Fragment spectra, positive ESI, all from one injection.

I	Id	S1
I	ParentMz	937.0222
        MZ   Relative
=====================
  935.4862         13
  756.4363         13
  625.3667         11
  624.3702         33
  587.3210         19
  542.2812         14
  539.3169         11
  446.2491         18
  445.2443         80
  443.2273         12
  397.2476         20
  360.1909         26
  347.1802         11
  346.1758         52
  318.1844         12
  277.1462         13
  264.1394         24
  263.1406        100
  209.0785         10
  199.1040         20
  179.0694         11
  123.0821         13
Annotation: Unknown. Retention time: 313 s.

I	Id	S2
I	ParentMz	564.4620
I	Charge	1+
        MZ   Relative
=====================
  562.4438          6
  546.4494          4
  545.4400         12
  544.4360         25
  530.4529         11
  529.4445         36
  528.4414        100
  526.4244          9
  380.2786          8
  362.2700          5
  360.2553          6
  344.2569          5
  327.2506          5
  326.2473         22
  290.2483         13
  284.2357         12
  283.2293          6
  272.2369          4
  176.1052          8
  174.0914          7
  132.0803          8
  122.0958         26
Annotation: Tentative composition C34H62NO5+. Retention time: 292 s.
Annotated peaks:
- 122.0958 = C8H12N+
- 132.0803 = C9H10N+
- 174.0914 = C11H12NO+
- 176.1052 = C11H14NO+
- 272.2369 = C19H30N+
- 284.2357 = C20H30N+
- 290.2483 = C19H32NO+
- 362.2700 = C22H36NO3+
- 380.2786 = C22H38NO4+ loss of C12H24O
- 528.4414 = C34H58NO3+ loss of 2 H2O
- 546.4494 = C34H60NO4+ loss of H2O

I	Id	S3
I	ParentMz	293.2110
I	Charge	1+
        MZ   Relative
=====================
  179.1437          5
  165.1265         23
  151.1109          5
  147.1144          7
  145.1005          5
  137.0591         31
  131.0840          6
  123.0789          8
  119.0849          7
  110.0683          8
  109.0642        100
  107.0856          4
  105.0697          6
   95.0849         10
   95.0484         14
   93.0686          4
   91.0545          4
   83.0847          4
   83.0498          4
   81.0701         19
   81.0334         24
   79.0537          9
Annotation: The ion is C18H29O3+. Retention time: 308 s.
Annotated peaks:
- 79.0537 = C6H7+
- 81.0334 = C5H5O+
- 81.0701 = C6H9+
- 83.0498 = C5H7O+
- 91.0545 = C7H7+
- 93.0686 = C7H9+
- 95.0484 = C6H7O+ loss of C12H22O2
- 95.0849 = C7H11+ loss of C11H18O3
- 105.0697 = C8H9+ loss of C10H20O3
- 107.0856 = C8H11+ loss of C10H18O3
- 109.0642 = C7H9O+ loss of C11H20O2
- 119.0849 = C9H11+ loss of C9H18O3
- 131.0840 = C10H11+ loss of C8H18O3
- 145.1005 = C11H13+ loss of C7H16O3
- 151.1109 = C10H15O+ loss of C8H14O2
- 165.1265 = C11H17O+ loss of C7H12O2
- 179.1437 = C12H19O+ loss of C6H10O2

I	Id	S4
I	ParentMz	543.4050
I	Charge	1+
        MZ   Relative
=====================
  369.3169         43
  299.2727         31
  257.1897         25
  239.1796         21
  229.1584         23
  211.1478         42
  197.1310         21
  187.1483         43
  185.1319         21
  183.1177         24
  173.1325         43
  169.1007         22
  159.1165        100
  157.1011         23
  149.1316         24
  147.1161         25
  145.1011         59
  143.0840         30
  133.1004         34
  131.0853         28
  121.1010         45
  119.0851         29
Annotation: C34H55O5+; most likely C34H54O5 as [M+H]+. No structure assigned. Retention time: 322 s.
Annotated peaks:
- 119.0851 = C9H11+
- 121.1010 = C9H13+
- 131.0853 = C10H11+
- 133.1004 = C10H13+
- 143.0840 = C11H11+
- 145.1011 = C11H13+
- 147.1161 = C11H15+
- 149.1316 = C11H17+
- 157.1011 = C12H13+
- 159.1165 = C12H15+
- 169.1007 = C13H13+
- 173.1325 = C13H17+
- 183.1177 = C14H15+
- 185.1319 = C14H17+
- 187.1483 = C14H19+
- 197.1310 = C15H17+
- 211.1478 = C16H19+
- 229.1584 = C16H21O+
- 239.1796 = C18H23+
- 257.1897 = C18H25O+
- 299.2727 = C22H35+
- 369.3169 = C26H41O+ loss of C8H14O4

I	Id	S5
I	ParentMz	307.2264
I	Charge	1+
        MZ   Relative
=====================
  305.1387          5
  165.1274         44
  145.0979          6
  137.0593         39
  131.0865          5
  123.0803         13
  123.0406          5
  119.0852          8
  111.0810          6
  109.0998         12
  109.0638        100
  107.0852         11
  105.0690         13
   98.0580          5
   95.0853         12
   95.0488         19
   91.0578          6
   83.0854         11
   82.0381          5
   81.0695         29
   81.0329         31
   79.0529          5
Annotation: The ion is C19H31O3+. Retention time: 307 s.
Annotated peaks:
- 79.0529 = C6H7+
- 81.0329 = C5H5O+
- 81.0695 = C6H9+
- 83.0854 = C6H11+
- 95.0488 = C6H7O+
- 95.0853 = C7H11+
- 105.0690 = C8H9+
- 107.0852 = C8H11+
- 109.0638 = C7H9O+ loss of C12H22O2
- 109.0998 = C8H13+ loss of C11H18O3
- 111.0810 = C7H11O+ loss of C12H20O2
- 119.0852 = C9H11+ loss of C10H20O3
- 131.0865 = C10H11+ loss of C9H20O3
- 165.1274 = C11H17O+ loss of C8H14O2

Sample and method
Organism: Westerdykella centenaria
Acquired on: impact HD
Study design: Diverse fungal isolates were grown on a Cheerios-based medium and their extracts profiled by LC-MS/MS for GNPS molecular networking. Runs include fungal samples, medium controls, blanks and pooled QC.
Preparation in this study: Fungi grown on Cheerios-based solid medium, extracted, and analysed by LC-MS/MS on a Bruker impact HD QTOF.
Run details: material: fungal culture extract; medium: Cheerios-based medium
Dataset: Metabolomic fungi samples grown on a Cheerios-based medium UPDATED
